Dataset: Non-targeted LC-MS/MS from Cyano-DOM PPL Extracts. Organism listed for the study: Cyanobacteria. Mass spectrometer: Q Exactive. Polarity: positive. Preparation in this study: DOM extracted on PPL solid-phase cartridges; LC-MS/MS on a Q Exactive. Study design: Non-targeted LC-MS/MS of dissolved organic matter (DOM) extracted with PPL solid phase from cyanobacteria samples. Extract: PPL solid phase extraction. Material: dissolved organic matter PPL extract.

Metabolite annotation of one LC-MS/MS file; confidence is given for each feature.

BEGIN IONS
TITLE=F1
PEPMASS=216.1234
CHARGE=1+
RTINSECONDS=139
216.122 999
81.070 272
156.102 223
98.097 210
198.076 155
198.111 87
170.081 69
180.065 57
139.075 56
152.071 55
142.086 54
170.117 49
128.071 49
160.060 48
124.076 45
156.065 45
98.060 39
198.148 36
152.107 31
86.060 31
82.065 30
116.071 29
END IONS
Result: C10H18NO4+; most likely C10H17NO4 as [M+H]+. No structure assigned.
Fragment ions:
81.070 = C6H9+ loss of C4H9NO4
82.065 = C5H8N+ loss of C5H10O4
86.060 = C4H8NO+ loss of C6H10O3
98.060 = C5H8NO+ loss of C5H10O3
98.097 = C6H12N+ loss of C4H6O4
116.071 = C5H10NO2+ loss of C5H8O2
124.076 = C7H10NO+ loss of C3H8O3
128.071 = C6H10NO2+ loss of C4H8O2
139.075 = C8H11O2+ loss of C2H7NO2
142.086 = C7H12NO2+ loss of C3H6O2
152.071 = C8H10NO2+ loss of C2H8O2
152.107 = C9H14NO+ loss of CH2O2 + H2O
156.065 = C7H10NO3+ loss of C3H8O
156.102 = C8H14NO2+ loss of C2H4O2
160.060 = C6H10NO4+ loss of C4H8
170.081 = C8H12NO3+ loss of C2H6O
170.117 = C9H16NO2+ loss of CH2O2
216.122 = precursor

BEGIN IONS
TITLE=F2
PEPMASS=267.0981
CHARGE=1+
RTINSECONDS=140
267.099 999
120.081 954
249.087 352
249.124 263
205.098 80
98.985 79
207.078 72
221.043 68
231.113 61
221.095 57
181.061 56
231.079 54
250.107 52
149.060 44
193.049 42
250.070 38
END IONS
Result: The ion is C12H15N2O5+.
Fragment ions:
120.081 = C8H10N+ loss of C4H5NO5
149.060 = C9H9O2+ loss of C3H6N2O3
181.061 = C8H9N2O3+ loss of C4H6O2
193.049 = C10H9O4+ loss of C2H6N2O
205.098 = C11H13N2O2+ loss of CH2O3
221.043 = C11H9O5+ loss of CH6N2
249.087 = C12H13N2O4+ loss of H2O
250.070 = C12H12NO5+ loss of NH3
267.099 = precursor

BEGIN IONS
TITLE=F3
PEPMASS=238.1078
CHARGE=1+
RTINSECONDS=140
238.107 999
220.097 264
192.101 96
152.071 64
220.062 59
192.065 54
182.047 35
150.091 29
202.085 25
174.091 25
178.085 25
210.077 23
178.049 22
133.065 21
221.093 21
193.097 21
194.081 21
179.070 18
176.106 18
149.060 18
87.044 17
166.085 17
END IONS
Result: C12H16NO4+; most likely C12H15NO4 as [M+H]+. No structure assigned.
Fragment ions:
87.044 = C4H7O2+ loss of C8H9NO2
133.065 = C9H9O+ loss of C3H7NO3
149.060 = C9H9O2+ loss of C3H7NO2
150.091 = C9H12NO+ loss of C3H4O3
152.071 = C8H10NO2+ loss of C4H6O2
174.091 = C11H12NO+ loss of CH2O2 + H2O
176.106 = C11H14NO+ loss of CH2O3
178.049 = C9H8NO3+ loss of C3H8O
179.070 = C10H11O3+ loss of C2H5NO
192.065 = C10H10NO3+ loss of C2H6O
192.101 = C11H14NO2+ loss of CH2O2
194.081 = C10H12NO3+ loss of C2H4O
202.085 = C12H12NO2+ loss of 2 H2O
210.077 = C10H12NO4+ loss of C2H4
220.097 = C12H14NO3+ loss of H2O
238.107 = precursor

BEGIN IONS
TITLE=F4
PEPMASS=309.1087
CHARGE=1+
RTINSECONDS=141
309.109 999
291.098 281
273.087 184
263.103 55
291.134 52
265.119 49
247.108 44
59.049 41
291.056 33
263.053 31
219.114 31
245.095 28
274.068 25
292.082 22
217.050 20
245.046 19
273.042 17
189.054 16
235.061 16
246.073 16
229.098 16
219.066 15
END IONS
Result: C14H17N2O6+; most likely C14H16N2O6 as [M+H]+. No structure assigned.
Chance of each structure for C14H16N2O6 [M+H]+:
18% Indicaxanthin, O=C([O-])C1=CC(=CC=[N+]2CCCC2C(=O)O)CC(C(=O)O)N1
3% O=C(O)C1C=CCC2=NC3=C(CC(O)C(O)C3C(=O)O)NC21 (in silico)
79% other
Fragment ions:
59.049 = C3H7O+
189.054 = C11H9O3+ loss of C3H8N2O3
217.050 = C12H9O4+ loss of C2H8N2O2
219.066 = C12H11O4+ loss of C2H6N2O2
219.114 = C12H15N2O2+ loss of C2H2O4
229.098 = C13H13N2O2+ loss of CH4O4
235.061 = C12H11O5+ loss of C2H6N2O
247.108 = C13H15N2O3+ loss of CH2O3
263.103 = C13H15N2O4+ loss of CH2O2
265.119 = C13H17N2O4+ loss of CO2
273.087 = C14H13N2O4+ loss of 2 H2O
291.098 = C14H15N2O5+ loss of H2O
292.082 = C14H14NO6+ loss of NH3
309.109 = precursor

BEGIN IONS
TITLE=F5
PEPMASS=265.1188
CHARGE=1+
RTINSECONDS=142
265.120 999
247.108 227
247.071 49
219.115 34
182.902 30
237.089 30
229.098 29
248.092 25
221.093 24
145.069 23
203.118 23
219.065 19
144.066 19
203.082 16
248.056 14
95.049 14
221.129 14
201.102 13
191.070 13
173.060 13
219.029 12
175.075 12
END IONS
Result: The ion is C13H17N2O4+.
Fragment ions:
95.049 = C6H7O+ loss of C7H10N2O3
144.066 = C6H10NO3+ loss of C7H7NO
173.060 = C11H9O2+ loss of C2H8N2O2
175.075 = C11H11O2+ loss of C2H6N2O2
191.070 = C11H11O3+ loss of C2H6N2O
201.102 = C12H13N2O+ loss of CH2O2 + H2O
203.082 = C11H11N2O2+ loss of C2H6O2
203.118 = C12H15N2O+ loss of CH2O3
219.065 = C12H11O4+ loss of CH6N2
221.093 = C11H13N2O3+ loss of C2H4O
221.129 = C12H17N2O2+ loss of CO2
229.098 = C13H13N2O2+ loss of 2 H2O
247.108 = C13H15N2O3+ loss of H2O
248.092 = C13H14NO4+ loss of NH3
265.120 = precursor

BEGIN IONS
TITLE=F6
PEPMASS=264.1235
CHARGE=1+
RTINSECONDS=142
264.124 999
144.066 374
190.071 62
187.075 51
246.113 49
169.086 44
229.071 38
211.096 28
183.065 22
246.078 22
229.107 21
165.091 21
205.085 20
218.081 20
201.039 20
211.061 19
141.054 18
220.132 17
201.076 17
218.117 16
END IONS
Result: C14H18NO4+; most likely C14H17NO4 as [M+H]+. No structure assigned.
Fragment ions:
141.054 = C7H9O3+ loss of C7H9NO
144.066 = C6H10NO3+ loss of C8H8O
165.091 = C10H13O2+ loss of C4H5NO2
169.086 = C9H13O3+ loss of C5H5NO
183.065 = C9H11O4+ loss of C5H7N
187.075 = C12H11O2+ loss of C2H7NO2
205.085 = C12H13O3+ loss of C2H5NO
211.096 = C11H15O4+ loss of C3H3N
218.081 = C12H12NO3+ loss of C2H6O
218.117 = C13H16NO2+ loss of CH2O2
220.132 = C13H18NO2+ loss of CO2
246.113 = C14H16NO3+ loss of H2O
264.124 = precursor

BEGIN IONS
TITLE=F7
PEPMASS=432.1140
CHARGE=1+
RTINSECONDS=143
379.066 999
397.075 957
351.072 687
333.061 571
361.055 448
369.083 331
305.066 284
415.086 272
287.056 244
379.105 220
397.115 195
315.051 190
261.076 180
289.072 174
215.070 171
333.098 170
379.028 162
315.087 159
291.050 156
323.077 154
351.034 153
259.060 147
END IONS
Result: C17H22NO12+; most likely C17H18O12 as [M+NH4]+. No structure assigned.
Fragment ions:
215.070 = C13H11O3+
259.060 = C14H11O5+ loss of C3H11NO7
261.076 = C14H13O5+ loss of C3H9NO7
287.056 = C15H11O6+ loss of C2H11NO6
289.072 = C15H13O6+ loss of C2H9NO6
291.050 = C14H11O7+ loss of C3H11NO5
305.066 = C15H13O7+ loss of C2H9NO5
315.051 = C16H11O7+ loss of CH11NO5
323.077 = C15H15O8+ loss of C2H7NO4
333.061 = C16H13O8+ loss of CH9NO4
351.034 = C15H11O10+ loss of C2H11NO2
351.072 = C16H15O9+ loss of CH7NO3
361.055 = C17H13O9+ loss of H9NO3
369.083 = C16H17O10+ loss of CH5NO2
379.066 = C17H15O10+ loss of 2 H2O + NH3
397.075 = C17H17O11+ loss of H2O + NH3
415.086 = C17H19O12+ loss of NH3

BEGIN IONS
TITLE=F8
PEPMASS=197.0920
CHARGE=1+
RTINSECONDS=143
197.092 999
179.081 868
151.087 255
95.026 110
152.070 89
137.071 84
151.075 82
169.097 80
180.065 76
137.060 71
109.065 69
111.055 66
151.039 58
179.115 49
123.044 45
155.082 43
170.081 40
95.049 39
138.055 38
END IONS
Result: The ion is C9H13N2O3+.
Fragment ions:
95.049 = C6H7O+ loss of C3H6N2O2
109.065 = C7H9O+ loss of C2H4N2O2
111.055 = C5H7N2O+ loss of C4H6O2
123.044 = C7H7O2+ loss of C2H6N2O
137.060 = C8H9O2+ loss of CH4N2O
137.071 = C7H9N2O+ loss of C2H4O2
138.055 = C7H8NO2+ loss of C2H5NO
151.039 = C8H7O3+ loss of CH6N2
151.087 = C8H11N2O+ loss of CH2O2
152.070 = C8H10NO2+ loss of CH3NO
155.082 = C7H11N2O2+ loss of C2H2O
169.097 = C8H13N2O2+ loss of CO
170.081 = C8H12NO3+ loss of HCN
179.081 = C9H11N2O2+ loss of H2O
180.065 = C9H10NO3+ loss of NH3
197.092 = precursor
